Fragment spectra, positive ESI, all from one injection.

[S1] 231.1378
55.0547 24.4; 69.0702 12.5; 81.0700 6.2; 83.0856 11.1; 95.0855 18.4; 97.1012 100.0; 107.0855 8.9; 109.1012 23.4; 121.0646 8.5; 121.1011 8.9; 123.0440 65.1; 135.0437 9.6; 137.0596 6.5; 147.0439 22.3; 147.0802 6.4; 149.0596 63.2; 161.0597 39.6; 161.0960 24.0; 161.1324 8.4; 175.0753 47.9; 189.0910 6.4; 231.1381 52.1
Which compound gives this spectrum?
The ion is C15H19O2+. Confidence 1.00. RT 353 s.
Assigned peaks: 231.1381 C15H19O2+ precursor | 189.0910 C12H13O2+ | 175.0753 C11H11O2+ | 161.1324 C12H17+ | 161.0960 C11H13O+ | 161.0597 C10H9O2+ | 149.0596 C9H9O2+ | 147.0802 C10H11O+ | 147.0439 C9H7O2+ | 137.0596 C8H9O2+ | 135.0437 C8H7O2+ | 123.0440 C7H7O2+ | 121.1011 C9H13+ | 121.0646 C8H9O+ | 109.1012 C8H13+ | 107.0855 C8H11+ | 97.1012 C7H13+ | 95.0855 C7H11+ | 83.0856 C6H11+ | 81.0700 C6H9+ | 69.0702 C5H9+ | 55.0547 C4H7+

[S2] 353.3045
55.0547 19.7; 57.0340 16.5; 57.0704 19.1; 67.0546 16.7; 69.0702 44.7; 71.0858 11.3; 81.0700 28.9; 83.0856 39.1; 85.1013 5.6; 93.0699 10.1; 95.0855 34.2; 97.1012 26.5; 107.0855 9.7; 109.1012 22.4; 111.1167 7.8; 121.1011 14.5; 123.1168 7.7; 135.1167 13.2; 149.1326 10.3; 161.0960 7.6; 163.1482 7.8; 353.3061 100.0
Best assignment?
The ion is C22H41O3+. Class: Glycerolipids. Confidence 1.00. RT 354 s.
Assigned peaks: 353.3061 C22H41O3+ precursor | 163.1482 C12H19+ | 161.0960 C11H13O+ | 149.1326 C11H17+ | 135.1167 C10H15+ | 123.1168 C9H15+ | 121.1011 C9H13+ | 111.1167 C8H15+ | 109.1012 C8H13+ | 107.0855 C8H11+ | 97.1012 C7H13+ | 95.0855 C7H11+ | 93.0699 C7H9+ | 85.1013 C6H13+ | 83.0856 C6H11+ | 81.0700 C6H9+ | 71.0858 C5H11+ | 69.0702 C5H9+ | 67.0546 C5H7+ | 57.0704 C4H9+ | 57.0340 C3H5O+ | 55.0547 C4H7+

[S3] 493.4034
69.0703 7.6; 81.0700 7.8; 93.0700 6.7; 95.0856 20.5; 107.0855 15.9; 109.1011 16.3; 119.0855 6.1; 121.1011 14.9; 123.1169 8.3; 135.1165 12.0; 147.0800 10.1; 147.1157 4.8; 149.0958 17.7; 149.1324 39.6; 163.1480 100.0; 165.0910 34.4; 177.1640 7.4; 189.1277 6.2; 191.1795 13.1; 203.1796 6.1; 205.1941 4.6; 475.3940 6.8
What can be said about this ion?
Best ion formula, uncertain: C34H53O2+. Confidence 0.70. RT 356 s.
Assigned peaks: 475.3940 C34H51O+ | 205.1941 C15H25+ | 203.1796 C15H23+ | 191.1795 C14H23+ | 189.1277 C13H17O+ | 177.1640 C13H21+ | 165.0910 C10H13O2+ | 163.1480 C12H19+ | 149.1324 C11H17+ | 149.0958 C10H13O+ | 147.0800 C10H11O+ | 135.1165 C10H15+ | 123.1169 C9H15+ | 121.1011 C9H13+ | 119.0855 C9H11+ | 109.1011 C8H13+ | 107.0855 C8H11+ | 95.0856 C7H11+ | 93.0700 C7H9+ | 81.0700 C6H9+ | 69.0703 C5H9+

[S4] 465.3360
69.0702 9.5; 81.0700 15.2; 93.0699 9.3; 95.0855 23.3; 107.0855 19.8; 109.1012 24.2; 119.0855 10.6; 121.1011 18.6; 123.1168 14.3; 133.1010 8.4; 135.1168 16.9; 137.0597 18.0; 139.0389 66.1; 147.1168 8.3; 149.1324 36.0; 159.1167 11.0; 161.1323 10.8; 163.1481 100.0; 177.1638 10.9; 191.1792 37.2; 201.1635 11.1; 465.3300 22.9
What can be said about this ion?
The ion is C31H45O3+. Confidence 0.96. RT 356 s.
Assigned peaks: 201.1635 C15H21+ | 191.1792 C14H23+ | 177.1638 C13H21+ | 163.1481 C12H19+ | 161.1323 C12H17+ | 159.1167 C12H15+ | 149.1324 C11H17+ | 147.1168 C11H15+ | 139.0389 C7H7O3+ | 137.0597 C8H9O2+ | 135.1168 C10H15+ | 133.1010 C10H13+ | 123.1168 C9H15+ | 121.1011 C9H13+ | 119.0855 C9H11+ | 109.1012 C8H13+ | 107.0855 C8H11+ | 95.0855 C7H11+ | 93.0699 C7H9+ | 81.0700 C6H9+ | 69.0702 C5H9+

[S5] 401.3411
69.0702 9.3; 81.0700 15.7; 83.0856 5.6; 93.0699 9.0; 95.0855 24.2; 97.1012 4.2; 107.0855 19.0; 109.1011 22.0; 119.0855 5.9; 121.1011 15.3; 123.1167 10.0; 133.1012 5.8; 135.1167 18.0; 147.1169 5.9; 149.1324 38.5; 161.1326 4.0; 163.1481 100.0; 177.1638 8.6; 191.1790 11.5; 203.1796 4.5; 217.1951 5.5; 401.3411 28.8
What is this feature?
The ion is C27H45O2+. Confidence 1.00. RT 359 s.
Candidates for C27H46O3 [M+H-H2O]+, with the chance of each: 3beta-Hydroxy-5beta-cholestan-26-oic acid, CC(CCCC(C)C1CCC2C3CCC4CC(O)CCC4(C)C3CCC12C)C(=O)O 0.26 | CC(CCCC(C)C1CCC2C3CCC4CCCC(O)C4(C)C3CCC12C)C(=O)O 0.04 | CCC1CC2C3CCC(C(C)CC(C)C(=O)O)C3(C)CCC2C2(C)CCC(O)CC12 0.03 | none of these 0.67
Assigned peaks: 401.3411 C27H45O2+ precursor | 217.1951 C16H25+ | 203.1796 C15H23+ | 191.1790 C14H23+ | 177.1638 C13H21+ | 163.1481 C12H19+ | 149.1324 C11H17+ | 147.1169 C11H15+ | 135.1167 C10H15+ | 133.1012 C10H13+ | 123.1167 C9H15+ | 121.1011 C9H13+ | 119.0855 C9H11+ | 109.1011 C8H13+ | 107.0855 C8H11+ | 97.1012 C7H13+ | 95.0855 C7H11+ | 93.0699 C7H9+ | 83.0856 C6H11+ | 81.0700 C6H9+ | 69.0702 C5H9+

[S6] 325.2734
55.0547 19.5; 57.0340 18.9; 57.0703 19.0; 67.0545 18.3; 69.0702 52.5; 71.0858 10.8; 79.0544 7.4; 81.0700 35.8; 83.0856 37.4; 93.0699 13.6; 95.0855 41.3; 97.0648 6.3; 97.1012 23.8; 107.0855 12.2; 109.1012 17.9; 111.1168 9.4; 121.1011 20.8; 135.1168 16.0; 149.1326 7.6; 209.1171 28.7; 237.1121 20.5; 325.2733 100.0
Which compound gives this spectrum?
C20H37O3+; most likely C20H38O4 as [M+H-H2O]+. No structure assigned. Confidence 0.90. RT 360 s.
Assigned peaks: 325.2733 C20H37O3+ precursor | 149.1326 C11H17+ | 135.1168 C10H15+ | 121.1011 C9H13+ | 111.1168 C8H15+ | 109.1012 C8H13+ | 107.0855 C8H11+ | 97.1012 C7H13+ | 97.0648 C6H9O+ | 95.0855 C7H11+ | 93.0699 C7H9+ | 83.0856 C6H11+ | 81.0700 C6H9+ | 79.0544 C6H7+ | 71.0858 C5H11+ | 69.0702 C5H9+ | 67.0545 C5H7+ | 57.0703 C4H9+ | 57.0340 C3H5O+ | 55.0547 C4H7+

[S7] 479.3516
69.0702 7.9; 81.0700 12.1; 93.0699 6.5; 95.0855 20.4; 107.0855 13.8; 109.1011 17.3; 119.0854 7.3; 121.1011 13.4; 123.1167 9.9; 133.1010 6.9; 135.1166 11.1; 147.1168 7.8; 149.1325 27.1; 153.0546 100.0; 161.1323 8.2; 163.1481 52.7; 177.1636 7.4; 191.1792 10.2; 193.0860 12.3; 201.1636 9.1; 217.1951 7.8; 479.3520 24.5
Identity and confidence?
The ion is C32H47O3+. Class: Prenol lipids. Confidence 0.99. RT 361 s.
Assigned peaks: 479.3520 C32H47O3+ precursor | 217.1951 C16H25+ | 201.1636 C15H21+ | 193.0860 C11H13O3+ | 191.1792 C14H23+ | 177.1636 C13H21+ | 163.1481 C12H19+ | 161.1323 C12H17+ | 153.0546 C8H9O3+ | 149.1325 C11H17+ | 147.1168 C11H15+ | 135.1166 C10H15+ | 133.1010 C10H13+ | 123.1167 C9H15+ | 121.1011 C9H13+ | 119.0854 C9H11+ | 109.1011 C8H13+ | 107.0855 C8H11+ | 95.0855 C7H11+ | 93.0699 C7H9+ | 81.0700 C6H9+ | 69.0702 C5H9+

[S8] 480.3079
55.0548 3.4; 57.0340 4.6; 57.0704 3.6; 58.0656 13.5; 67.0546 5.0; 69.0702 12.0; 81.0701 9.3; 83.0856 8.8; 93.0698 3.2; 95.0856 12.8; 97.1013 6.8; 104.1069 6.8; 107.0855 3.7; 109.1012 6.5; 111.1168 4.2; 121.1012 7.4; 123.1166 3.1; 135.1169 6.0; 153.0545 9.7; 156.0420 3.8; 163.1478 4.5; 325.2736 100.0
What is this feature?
C23H47NO7P+; most likely C23H46NO7P as [M+H]+. No structure assigned. Confidence 0.98. RT 362 s.
Candidates for C23H46NO7P [M+H]+, with the chance of each: CCCCCCCC=CCCCCCCCC(=O)OCC(O)COP(=O)(O)OCCNC (in silico) 0.11 | CCCCCCC1CC1CCCCCCCC(=O)OCC(O)COP(=O)(O)OCCNC (in silico) 0.03 | none of these 0.86
Assigned peaks: 325.2736 C20H37O3+ | 163.1478 C12H19+ | 153.0545 C8H9O3+ | 135.1169 C10H15+ | 121.1012 C9H13+ | 111.1168 C8H15+ | 109.1012 C8H13+ | 104.1069 C5H14NO+ | 97.1013 C7H13+ | 95.0856 C7H11+ | 83.0856 C6H11+ | 81.0701 C6H9+ | 69.0702 C5H9+ | 67.0546 C5H7+ | 58.0656 C3H8N+ | 57.0340 C3H5O+

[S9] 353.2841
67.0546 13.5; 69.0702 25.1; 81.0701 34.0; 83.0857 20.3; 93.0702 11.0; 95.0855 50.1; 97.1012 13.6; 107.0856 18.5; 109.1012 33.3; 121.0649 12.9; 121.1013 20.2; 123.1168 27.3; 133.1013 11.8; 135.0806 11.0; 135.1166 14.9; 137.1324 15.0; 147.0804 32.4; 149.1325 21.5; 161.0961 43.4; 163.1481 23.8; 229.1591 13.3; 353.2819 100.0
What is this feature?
The ion is C25H37O+. Confidence 0.92. RT 362 s.
Assigned peaks: 353.2819 C25H37O+ precursor | 229.1591 C16H21O+ | 163.1481 C12H19+ | 161.0961 C11H13O+ | 149.1325 C11H17+ | 147.0804 C10H11O+ | 137.1324 C10H17+ | 135.1166 C10H15+ | 135.0806 C9H11O+ | 133.1013 C10H13+ | 123.1168 C9H15+ | 121.1013 C9H13+ | 121.0649 C8H9O+ | 109.1012 C8H13+ | 107.0856 C8H11+ | 97.1012 C7H13+ | 95.0855 C7H11+ | 93.0702 C7H9+ | 83.0857 C6H11+ | 81.0701 C6H9+ | 69.0702 C5H9+ | 67.0546 C5H7+

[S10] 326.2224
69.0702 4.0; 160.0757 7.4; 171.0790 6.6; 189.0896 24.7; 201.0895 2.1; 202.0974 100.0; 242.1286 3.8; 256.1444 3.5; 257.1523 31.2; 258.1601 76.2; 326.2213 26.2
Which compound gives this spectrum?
C20H28N3O+; most likely C20H27N3O as [M+H]+. No structure assigned. Confidence 0.82. RT 363 s.
Assigned peaks: 326.2213 C20H28N3O+ precursor | 258.1601 C15H20N3O+ | 257.1523 C15H19N3O+• | 202.0974 C11H12N3O+ | 189.0896 C10H11N3O+• | 160.0757 C10H10NO+ | 69.0702 C5H9+

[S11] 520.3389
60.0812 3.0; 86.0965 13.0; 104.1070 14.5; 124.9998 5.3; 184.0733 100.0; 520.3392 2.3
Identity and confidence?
Fragments are those of a lysophosphatidylcholine. Mass fits LPC 18:2, C26H50NO7P, as [M+H]+. RT 364 s.
Assigned peaks: 520.3392 C26H51NO7P+ precursor | 184.0733 C5H15NO4P+ | 124.9998 C2H6O4P+ | 104.1070 C5H14NO+ | 86.0965 C5H12N+

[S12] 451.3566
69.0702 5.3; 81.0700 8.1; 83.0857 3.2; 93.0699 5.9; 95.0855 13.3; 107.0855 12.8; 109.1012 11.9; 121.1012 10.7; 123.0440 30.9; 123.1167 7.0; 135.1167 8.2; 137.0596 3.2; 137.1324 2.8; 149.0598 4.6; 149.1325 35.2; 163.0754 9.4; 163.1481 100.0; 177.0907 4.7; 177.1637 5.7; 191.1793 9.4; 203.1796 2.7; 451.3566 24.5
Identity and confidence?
The ion is C31H47O2+. Class: Prenol lipids. Confidence 0.99. RT 364 s.
Candidates, with the chance of each: CC(C)=CCCC(C)=CCCC(C)=CCCC(C)=CCCC(C)(O)CCc1cccc(O)c1O as [M+H-H2O]+ 0.05 | coscinoquinol, (rel)-, CC(=CCc1cc(O)ccc1O)CCCC(C)=CCC1C(C)=CCC2C(C)(C)CCCC12C as [M+H]+ 0.05 | CC(=CCc1cc(O)ccc1O)CCCC(C)C(O)CC1C(C)=CCC2C(C)(C)CCCC12C as [M+H-H2O]+ 0.05 | CC(C)=CCCC(C)=CCCC(C)=CCCC(C)=CCCC1(C)CCc2cc(O)ccc2O1 as [M+H]+ 0.04 | none of these 0.81
Assigned peaks: 451.3566 C31H47O2+ precursor | 191.1793 C14H23+ | 177.1637 C13H21+ | 177.0907 C11H13O2+ | 163.1481 C12H19+ | 163.0754 C10H11O2+ | 149.1325 C11H17+ | 149.0598 C9H9O2+ | 135.1167 C10H15+ | 123.1167 C9H15+ | 123.0440 C7H7O2+ | 121.1012 C9H13+ | 109.1012 C8H13+ | 107.0855 C8H11+ | 95.0855 C7H11+ | 93.0699 C7H9+ | 81.0700 C6H9+ | 69.0702 C5H9+

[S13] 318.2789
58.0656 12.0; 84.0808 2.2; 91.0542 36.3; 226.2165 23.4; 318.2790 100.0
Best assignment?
The ion is C21H36NO+. Class: Benzene and substituted derivatives. Confidence 1.00. RT 365 s.
Assigned peaks: 318.2790 C21H36NO+ precursor | 226.2165 C14H28NO+ | 91.0542 C7H7+ | 84.0808 C5H10N+ | 58.0656 C3H8N+

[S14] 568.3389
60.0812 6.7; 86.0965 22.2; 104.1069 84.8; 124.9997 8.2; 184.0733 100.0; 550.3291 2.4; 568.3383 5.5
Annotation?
LPC 22:6, C30H50NO7P, [M+H]+; lysophosphatidylcholine by its class-specific fragments. RT 366 s.
Assigned peaks: 568.3383 C30H51NO7P+ precursor | 184.0733 C5H15NO4P+ | 124.9997 C2H6O4P+ | 104.1069 C5H14NO+ | 86.0965 C5H12N+ | 60.0812 C3H10N+

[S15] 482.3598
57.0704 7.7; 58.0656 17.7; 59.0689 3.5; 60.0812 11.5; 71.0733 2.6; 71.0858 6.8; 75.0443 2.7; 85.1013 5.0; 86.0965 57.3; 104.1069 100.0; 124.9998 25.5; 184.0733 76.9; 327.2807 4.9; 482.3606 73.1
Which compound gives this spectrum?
[M+H]+ of LPC O-16:0, C24H52NO6P; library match, given at the level the spectrum supports. Branching and the place of the chain on the backbone are not determined. RT 366 s.
Assigned peaks: 482.3606 C24H53NO6P+ precursor | 184.0733 C5H15NO4P+ | 124.9998 C2H6O4P+ | 104.1069 C5H14NO+ | 86.0965 C5H12N+ | 85.1013 C6H13+ | 75.0443 C3H7O2+ | 71.0858 C5H11+ | 60.0812 C3H10N+ | 57.0704 C4H9+

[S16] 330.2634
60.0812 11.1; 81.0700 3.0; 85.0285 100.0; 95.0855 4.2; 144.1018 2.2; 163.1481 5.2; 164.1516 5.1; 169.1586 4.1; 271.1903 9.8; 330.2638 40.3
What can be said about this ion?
[M+H]+ of CAR 11:0, C18H35NO4 (rule-based lipid annotation). RT 367 s.
Assigned peaks: 330.2638 C18H36NO4+ precursor | 271.1903 C15H27O4+ | 169.1586 C11H21O+ | 163.1481 C12H19+ | 95.0855 C7H11+ | 85.0285 C4H5O2+ | 60.0812 C3H10N+

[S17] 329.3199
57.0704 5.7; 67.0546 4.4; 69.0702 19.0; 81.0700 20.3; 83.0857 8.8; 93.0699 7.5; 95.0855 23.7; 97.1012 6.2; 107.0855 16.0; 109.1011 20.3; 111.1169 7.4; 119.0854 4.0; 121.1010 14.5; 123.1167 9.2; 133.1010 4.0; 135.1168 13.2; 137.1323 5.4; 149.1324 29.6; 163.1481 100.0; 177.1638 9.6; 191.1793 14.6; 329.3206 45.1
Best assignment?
The ion is C24H41+. Confidence 0.97. RT 367 s.
Assigned peaks: 329.3206 C24H41+ precursor | 191.1793 C14H23+ | 177.1638 C13H21+ | 163.1481 C12H19+ | 149.1324 C11H17+ | 137.1323 C10H17+ | 135.1168 C10H15+ | 133.1010 C10H13+ | 123.1167 C9H15+ | 121.1010 C9H13+ | 111.1169 C8H15+ | 109.1011 C8H13+ | 107.0855 C8H11+ | 97.1012 C7H13+ | 95.0855 C7H11+ | 93.0699 C7H9+ | 83.0857 C6H11+ | 81.0700 C6H9+ | 69.0702 C5H9+ | 67.0546 C5H7+ | 57.0704 C4H9+

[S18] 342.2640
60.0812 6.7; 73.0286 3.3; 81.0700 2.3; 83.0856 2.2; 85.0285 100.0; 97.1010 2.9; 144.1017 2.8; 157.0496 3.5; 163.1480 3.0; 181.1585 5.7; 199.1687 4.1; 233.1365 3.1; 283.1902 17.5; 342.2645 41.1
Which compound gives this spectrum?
Level 3: CAR 12:1 | C19H35NO4 | [M+H]+. RT 369 s.
Assigned peaks: 342.2645 C19H36NO4+ precursor | 283.1902 C16H27O4+ | 199.1687 C12H23O2+ | 181.1585 C12H21O+ | 85.0285 C4H5O2+ | 60.0812 C3H10N+

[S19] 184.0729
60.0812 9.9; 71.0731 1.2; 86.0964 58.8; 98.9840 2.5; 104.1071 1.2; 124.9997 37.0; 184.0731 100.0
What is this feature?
The ion is C5H15NO4P+. Confidence 1.00. RT 371 s.
Assigned peaks: 184.0731 C5H15NO4P+ precursor | 124.9997 C2H6O4P+ | 98.9840 H4O4P+ | 86.0964 C5H12N+ | 60.0812 C3H10N+

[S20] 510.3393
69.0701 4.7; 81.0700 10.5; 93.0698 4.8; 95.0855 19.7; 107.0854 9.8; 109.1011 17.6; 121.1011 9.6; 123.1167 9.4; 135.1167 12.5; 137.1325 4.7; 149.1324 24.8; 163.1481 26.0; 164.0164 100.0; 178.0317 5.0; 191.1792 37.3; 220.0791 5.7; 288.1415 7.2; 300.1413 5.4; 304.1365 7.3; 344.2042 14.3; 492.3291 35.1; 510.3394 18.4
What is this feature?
Level 4: C32H48NO2S+. RT 372 s.
Assigned peaks: 510.3394 C32H48NO2S+ precursor | 492.3291 C32H46NOS+ | 344.2042 C21H30NOS+ | 304.1365 C17H22NO2S+ | 300.1413 C18H22NOS+ | 288.1415 C17H22NOS+ | 220.0791 C12H14NOS+ | 191.1792 C14H23+ | 178.0317 C9H8NOS+ | 164.0164 C8H6NOS+ | 163.1481 C12H19+ | 149.1324 C11H17+ | 137.1325 C10H17+ | 135.1167 C10H15+ | 123.1167 C9H15+ | 121.1011 C9H13+ | 109.1011 C8H13+ | 107.0854 C8H11+ | 95.0855 C7H11+ | 93.0698 C7H9+ | 81.0700 C6H9+ | 69.0701 C5H9+

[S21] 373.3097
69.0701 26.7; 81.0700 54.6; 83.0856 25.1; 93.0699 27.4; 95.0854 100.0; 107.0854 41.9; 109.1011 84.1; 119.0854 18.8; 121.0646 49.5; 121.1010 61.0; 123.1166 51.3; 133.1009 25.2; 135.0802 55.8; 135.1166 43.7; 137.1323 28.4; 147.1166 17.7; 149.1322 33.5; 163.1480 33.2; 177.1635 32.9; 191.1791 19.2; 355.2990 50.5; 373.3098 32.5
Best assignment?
The ion is C25H41O2+. Confidence 0.99. RT 372 s.
Assigned peaks: 373.3098 C25H41O2+ precursor | 355.2990 C25H39O+ | 191.1791 C14H23+ | 177.1635 C13H21+ | 163.1480 C12H19+ | 149.1322 C11H17+ | 147.1166 C11H15+ | 137.1323 C10H17+ | 135.1166 C10H15+ | 135.0802 C9H11O+ | 133.1009 C10H13+ | 123.1166 C9H15+ | 121.1010 C9H13+ | 121.0646 C8H9O+ | 119.0854 C9H11+ | 109.1011 C8H13+ | 107.0854 C8H11+ | 95.0854 C7H11+ | 93.0699 C7H9+ | 83.0856 C6H11+ | 81.0700 C6H9+ | 69.0701 C5H9+

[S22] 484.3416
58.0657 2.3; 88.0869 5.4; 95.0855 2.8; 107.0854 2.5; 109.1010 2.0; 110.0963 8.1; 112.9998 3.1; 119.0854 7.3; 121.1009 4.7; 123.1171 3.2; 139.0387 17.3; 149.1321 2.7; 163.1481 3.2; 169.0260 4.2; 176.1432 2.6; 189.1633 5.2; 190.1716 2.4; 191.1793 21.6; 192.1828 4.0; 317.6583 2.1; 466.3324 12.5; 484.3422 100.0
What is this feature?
Best ion formula, uncertain: C30H46NO4+. Confidence 0.85. RT 373 s.
Assigned peaks: 484.3422 C30H46NO4+ precursor | 466.3324 C30H44NO3+ | 191.1793 C14H23+ | 190.1716 C14H22+• | 189.1633 C14H21+ | 176.1432 C12H18N+ | 163.1481 C12H19+ | 149.1321 C11H17+ | 139.0387 C7H7O3+ | 123.1171 C9H15+ | 121.1009 C9H13+ | 119.0854 C9H11+ | 110.0963 C7H12N+ | 109.1010 C8H13+ | 107.0854 C8H11+ | 95.0855 C7H11+ | 58.0657 C3H8N+

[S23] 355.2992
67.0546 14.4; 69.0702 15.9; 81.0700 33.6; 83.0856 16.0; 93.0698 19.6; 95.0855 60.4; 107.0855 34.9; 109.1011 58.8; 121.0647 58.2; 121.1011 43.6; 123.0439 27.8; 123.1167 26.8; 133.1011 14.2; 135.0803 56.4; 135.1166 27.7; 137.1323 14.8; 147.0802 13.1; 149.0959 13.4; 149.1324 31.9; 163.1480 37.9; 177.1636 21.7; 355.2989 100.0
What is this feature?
The ion is C25H39O+. Confidence 0.99. RT 377 s.
Assigned peaks: 355.2989 C25H39O+ precursor | 177.1636 C13H21+ | 163.1480 C12H19+ | 149.1324 C11H17+ | 149.0959 C10H13O+ | 147.0802 C10H11O+ | 137.1323 C10H17+ | 135.1166 C10H15+ | 135.0803 C9H11O+ | 133.1011 C10H13+ | 123.1167 C9H15+ | 121.1011 C9H13+ | 121.0647 C8H9O+ | 109.1011 C8H13+ | 107.0855 C8H11+ | 95.0855 C7H11+ | 93.0698 C7H9+ | 83.0856 C6H11+ | 81.0700 C6H9+ | 69.0702 C5H9+ | 67.0546 C5H7+

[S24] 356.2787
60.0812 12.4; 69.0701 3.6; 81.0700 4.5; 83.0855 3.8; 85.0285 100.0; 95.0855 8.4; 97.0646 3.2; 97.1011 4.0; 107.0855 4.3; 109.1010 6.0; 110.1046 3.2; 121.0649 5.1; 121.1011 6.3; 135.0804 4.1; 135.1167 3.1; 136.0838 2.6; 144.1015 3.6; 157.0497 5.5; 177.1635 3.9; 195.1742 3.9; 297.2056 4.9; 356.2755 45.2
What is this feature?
Lipid: CAR 13:1 (C20H37NO4, [M+H]+). RT 383 s.
Assigned peaks: 356.2755 C20H38NO4+ precursor | 297.2056 C17H29O4+ | 157.0497 C7H9O4+ | 135.0804 C9H11O+ | 121.1011 C9H13+ | 121.0649 C8H9O+ | 109.1010 C8H13+ | 107.0855 C8H11+ | 95.0855 C7H11+ | 85.0285 C4H5O2+ | 81.0700 C6H9+ | 60.0812 C3H10N+

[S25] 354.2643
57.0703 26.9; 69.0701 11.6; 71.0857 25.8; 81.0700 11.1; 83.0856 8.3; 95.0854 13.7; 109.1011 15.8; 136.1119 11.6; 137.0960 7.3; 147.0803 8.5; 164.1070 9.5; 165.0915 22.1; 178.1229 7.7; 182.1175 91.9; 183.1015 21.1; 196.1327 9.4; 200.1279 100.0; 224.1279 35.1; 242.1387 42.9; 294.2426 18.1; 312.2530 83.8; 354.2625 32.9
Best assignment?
The ion is C20H36NO4+. Confidence 1.00. RT 385 s.
Assigned peaks: 354.2625 C20H36NO4+ precursor | 312.2530 C18H34NO3+ | 294.2426 C18H32NO2+ | 242.1387 C12H20NO4+ | 224.1279 C12H18NO3+ | 200.1279 C10H18NO3+ | 196.1327 C11H18NO2+ | 183.1015 C10H15O3+ | 182.1175 C10H16NO2+ | 178.1229 C11H16NO+ | 165.0915 C10H13O2+ | 164.1070 C10H14NO+ | 147.0803 C10H11O+ | 137.0960 C9H13O+ | 136.1119 C9H14N+ | 109.1011 C8H13+ | 95.0854 C7H11+ | 83.0856 C6H11+ | 81.0700 C6H9+ | 71.0857 C5H11+ | 69.0701 C5H9+ | 57.0703 C4H9+

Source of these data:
Source given for the study: environmental samples
Acquired on: Q Exactive
Preparation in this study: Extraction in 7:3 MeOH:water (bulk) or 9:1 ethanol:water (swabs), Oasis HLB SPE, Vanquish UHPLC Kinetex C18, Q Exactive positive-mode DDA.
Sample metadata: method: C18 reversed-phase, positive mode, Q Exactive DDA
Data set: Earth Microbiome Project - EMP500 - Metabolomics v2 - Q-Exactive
